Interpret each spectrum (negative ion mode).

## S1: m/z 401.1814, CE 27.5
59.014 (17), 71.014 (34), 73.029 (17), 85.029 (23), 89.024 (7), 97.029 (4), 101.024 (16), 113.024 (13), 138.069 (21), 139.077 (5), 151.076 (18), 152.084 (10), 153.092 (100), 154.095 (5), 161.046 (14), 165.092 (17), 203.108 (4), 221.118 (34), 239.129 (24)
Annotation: Likely formula C19H30O9 ([M-H]-, ion C19H29O9-). (p = 0.99).
Peak assignments: 59.014 C2H3O2-; 71.014 C3H3O2-; 73.029 C3H5O2-; 85.029 C4H5O2-; 89.024 C3H5O3-; 97.029 C5H5O2-; 101.024 C4H5O3-; 113.024 C5H5O3-; 138.069 C8H10O2-•; 139.077 C8H11O2-; 151.076 C9H11O2-; 153.092 C9H13O2-; 161.046 C6H9O5-; 165.092 C10H13O2-; 203.108 C13H15O2-; 221.118 C13H17O3-; 239.129 C13H19O4-

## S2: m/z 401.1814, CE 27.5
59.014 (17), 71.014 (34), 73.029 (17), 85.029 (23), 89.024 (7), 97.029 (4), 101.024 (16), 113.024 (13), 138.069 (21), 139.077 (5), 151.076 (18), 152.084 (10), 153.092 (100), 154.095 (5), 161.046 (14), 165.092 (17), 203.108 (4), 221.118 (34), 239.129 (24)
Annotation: Likely formula C19H30O9 ([M-H]-, ion C19H29O9-). (p = 0.99).
Peak assignments: 59.014 C2H3O2-; 71.014 C3H3O2-; 73.029 C3H5O2-; 85.029 C4H5O2-; 89.024 C3H5O3-; 97.029 C5H5O2-; 101.024 C4H5O3-; 113.024 C5H5O3-; 138.069 C8H10O2-•; 139.077 C8H11O2-; 151.076 C9H11O2-; 153.092 C9H13O2-; 161.046 C6H9O5-; 165.092 C10H13O2-; 203.108 C13H15O2-; 221.118 C13H17O3-; 239.129 C13H19O4-

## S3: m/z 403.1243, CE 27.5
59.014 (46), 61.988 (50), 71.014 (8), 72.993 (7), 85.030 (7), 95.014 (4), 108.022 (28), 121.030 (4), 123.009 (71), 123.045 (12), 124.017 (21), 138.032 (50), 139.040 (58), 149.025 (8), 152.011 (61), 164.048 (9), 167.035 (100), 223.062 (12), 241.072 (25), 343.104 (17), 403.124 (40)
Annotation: Composition C17H23O11-; not identified further. (p = 1.00).
Peak assignments: 59.014 C2H3O2-; 71.014 C3H3O2-; 72.993 C2HO3-; 85.030 C4H5O2-; 95.014 C5H3O2-; 108.022 C6H4O2-•; 121.030 C7H5O2-; 123.045 C7H7O2-; 124.017 C6H4O3-•; 138.032 C7H6O3-•; 139.040 C7H7O3-; 149.025 C8H5O3-; 152.011 C7H4O4-•; 167.035 C8H7O4-; 223.062 C11H11O5-; 241.072 C11H13O6-; 343.104 C15H19O9-; 403.124 C17H23O11- precursor

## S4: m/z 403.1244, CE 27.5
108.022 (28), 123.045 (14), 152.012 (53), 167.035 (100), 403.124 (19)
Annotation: Likely formula C17H24O11 ([M-H]-, ion C17H23O11-). (p = 0.99).
Peak assignments: 108.022 C6H4O2-•; 123.045 C7H7O2-; 152.012 C7H4O4-•; 167.035 C8H7O4-; 403.124 C17H23O11- precursor
Candidates for C17H24O11 [M-H]-, with the chance of each: COc1cc(C(=O)OCC(O)COC2OC(CO)C(O)C(O)C2O)ccc1O (in silico) 10%; COc1cc(C(=O)OCC(CO)OC2OC(CO)C(O)C(O)C2O)ccc1O (in silico) 4%; none of these 86%

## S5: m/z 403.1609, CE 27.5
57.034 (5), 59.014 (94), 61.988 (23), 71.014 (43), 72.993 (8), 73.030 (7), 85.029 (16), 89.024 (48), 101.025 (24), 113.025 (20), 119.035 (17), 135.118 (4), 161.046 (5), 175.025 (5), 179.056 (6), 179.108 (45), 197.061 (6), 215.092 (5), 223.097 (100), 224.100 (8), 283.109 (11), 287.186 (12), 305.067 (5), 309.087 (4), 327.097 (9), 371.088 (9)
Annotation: Composition C18H27O10-; not identified further. (p = 1.00).
Peak assignments: 57.034 C3H5O-; 59.014 C2H3O2-; 71.014 C3H3O2-; 72.993 C2HO3-; 73.030 C3H5O2-; 85.029 C4H5O2-; 89.024 C3H5O3-; 101.025 C4H5O3-; 113.025 C5H5O3-; 119.035 C4H7O4-; 135.118 C10H15-; 161.046 C6H9O5-; 175.025 C6H7O6-; 179.056 C6H11O6-; 179.108 C11H15O2-; 197.061 C13H9O2-; 223.097 C12H15O4-; 305.067 C15H13O7-

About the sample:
Species named by the depositors: Melia azedarach
Instrument: Q Exactive
Project: Reference metabolome of Melia azedarach, several tissues, redundant spectra removed
